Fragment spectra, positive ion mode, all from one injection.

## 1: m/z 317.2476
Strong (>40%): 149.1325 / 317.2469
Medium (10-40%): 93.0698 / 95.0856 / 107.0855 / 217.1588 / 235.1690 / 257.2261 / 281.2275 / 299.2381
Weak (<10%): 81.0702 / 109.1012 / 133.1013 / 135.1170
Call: Fragment formulas: 299.2381 C21H31O+, 257.2261 C19H29+, 149.1325 C11H17+. The ion is C21H33O2+. Confidence 1.00. It comes off at 5.2 min.
Possible structures for C21H32O2 [M+H]+ (probability): CC(=O)C1=CCC2C3CCC4CC(O)CCC4(C)C3CCC12C, p=23%; CC(=O)C1CC(=O)C2C3CCC4CCCCC4(C)C3CCC12C, p=3%; not listed, p=74%

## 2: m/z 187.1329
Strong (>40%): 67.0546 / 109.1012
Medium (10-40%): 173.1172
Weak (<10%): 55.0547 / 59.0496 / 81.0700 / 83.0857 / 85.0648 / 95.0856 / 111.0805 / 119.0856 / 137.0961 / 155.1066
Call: Main product ions: 173.1172 C9H17O3+, 119.0856 C9H11+, 109.1012 C8H13+, 95.0856 C7H11+, 81.0700 C6H9+, 67.0546 C5H7+. The ion is C10H19O3+. Confidence 1.00. It comes off at 5.1 min.

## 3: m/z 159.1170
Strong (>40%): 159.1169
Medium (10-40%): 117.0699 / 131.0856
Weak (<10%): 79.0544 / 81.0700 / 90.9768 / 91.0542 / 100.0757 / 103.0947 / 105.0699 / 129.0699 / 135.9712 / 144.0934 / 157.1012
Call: Peaks explained: 131.0856 C10H11+, 117.0699 C9H9+. The ion is C12H15+. Confidence 1.00. It comes off at 5.2 min.

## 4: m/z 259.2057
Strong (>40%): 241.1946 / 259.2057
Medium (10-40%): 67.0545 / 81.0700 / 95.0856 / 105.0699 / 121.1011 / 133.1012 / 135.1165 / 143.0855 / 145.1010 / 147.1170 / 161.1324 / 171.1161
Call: Fragments: 241.1946 C18H25+, 145.1010 C11H13+, 105.0699 C8H9+, 95.0856 C7H11+. The ion is C18H27O+. Confidence 1.00. It comes off at 5.1 min.

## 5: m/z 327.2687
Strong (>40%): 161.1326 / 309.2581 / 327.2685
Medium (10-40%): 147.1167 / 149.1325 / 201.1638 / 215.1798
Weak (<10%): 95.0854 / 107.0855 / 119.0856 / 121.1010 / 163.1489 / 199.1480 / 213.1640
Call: The ion is C23H35O+. Confidence 1.00. It comes off at 5.2 min.
Possible structures for C23H34O [M+H]+ (probability): C=C1C=CCC23CCC4C(CCC5CC(O)CCC54C)C2CCC13, p=7%; C#CC(C)C1CCC2C3CC=C4CC(O)CCC4(C)C3CCC12C, p=6%; CC1CC(O)CC2CCC3=C4CCC5CCCCC5C4=CCC3C12, p=3%; not listed, p=84%

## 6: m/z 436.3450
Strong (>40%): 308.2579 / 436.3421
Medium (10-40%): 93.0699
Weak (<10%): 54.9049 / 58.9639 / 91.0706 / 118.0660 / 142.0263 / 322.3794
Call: No confident match or formula. It comes off at 5.2 min.

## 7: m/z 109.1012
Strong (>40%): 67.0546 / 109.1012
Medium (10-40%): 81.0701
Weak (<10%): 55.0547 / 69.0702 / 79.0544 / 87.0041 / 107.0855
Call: Assigned ions: 81.0701 C6H9+, 67.0546 C5H7+. The ion is C8H13+. Confidence 1.00. It comes off at 5.1 min.

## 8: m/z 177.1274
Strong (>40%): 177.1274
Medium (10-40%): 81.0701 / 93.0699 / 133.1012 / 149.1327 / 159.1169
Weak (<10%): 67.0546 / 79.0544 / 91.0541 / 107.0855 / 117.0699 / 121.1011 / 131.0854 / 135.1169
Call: The ion is C12H17O+. Confidence 1.00. It comes off at 5.2 min.

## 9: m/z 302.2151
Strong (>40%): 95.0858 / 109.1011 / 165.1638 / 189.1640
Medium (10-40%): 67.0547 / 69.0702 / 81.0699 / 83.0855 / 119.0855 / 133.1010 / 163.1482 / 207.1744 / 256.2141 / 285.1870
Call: Peaks explained: 189.1640 C14H21+, 165.1638 C12H21+. Tentative composition C16H32NO2S+. Confidence 0.81. It comes off at 5.2 min.

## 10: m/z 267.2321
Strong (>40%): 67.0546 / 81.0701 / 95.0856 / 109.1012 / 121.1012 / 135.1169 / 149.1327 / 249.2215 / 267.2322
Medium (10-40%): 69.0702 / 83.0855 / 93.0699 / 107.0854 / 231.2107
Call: Fragment formulas: 249.2215 C17H29O+, 95.0856 C7H11+. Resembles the [M+H]+ spectrum of FA 16:1 (m/z 255.2319); the precursor differs by +C. (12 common, 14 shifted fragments) Formula C17H30O2, [M+H]+. The link is tentative. It comes off at 5.2 min.

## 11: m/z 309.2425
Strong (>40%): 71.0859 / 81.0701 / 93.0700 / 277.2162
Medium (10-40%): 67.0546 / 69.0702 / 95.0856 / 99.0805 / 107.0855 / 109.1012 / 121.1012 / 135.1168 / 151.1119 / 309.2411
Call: Fragments: 277.2162 C18H29O2+, 95.0856 C7H11+, 93.0700 C7H9+, 81.0701 C6H9+, 71.0859 C5H11+, 67.0546 C5H7+. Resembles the [M+H]+ spectrum of FA 18:3;O (m/z 295.2268); the precursor differs by +CH2. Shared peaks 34, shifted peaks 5. Formula C19H32O3, [M+H]+. Most simply one more CH2 (methylated form or homolog), position undetermined. Treat the relationship as a lead only. It comes off at 5.2 min.

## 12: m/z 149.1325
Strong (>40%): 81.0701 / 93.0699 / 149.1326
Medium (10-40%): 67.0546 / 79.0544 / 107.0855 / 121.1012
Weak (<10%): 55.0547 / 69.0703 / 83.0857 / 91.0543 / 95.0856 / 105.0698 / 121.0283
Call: Peaks explained: 107.0855 C8H11+, 93.0699 C7H9+, 81.0701 C6H9+, 79.0544 C6H7+, 69.0703 C5H9+, 67.0546 C5H7+. The ion is C11H17+. Confidence 1.00. It comes off at 5.1 min.

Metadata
Source given for the study: environmental samples
Acquired on: Q Exactive
Study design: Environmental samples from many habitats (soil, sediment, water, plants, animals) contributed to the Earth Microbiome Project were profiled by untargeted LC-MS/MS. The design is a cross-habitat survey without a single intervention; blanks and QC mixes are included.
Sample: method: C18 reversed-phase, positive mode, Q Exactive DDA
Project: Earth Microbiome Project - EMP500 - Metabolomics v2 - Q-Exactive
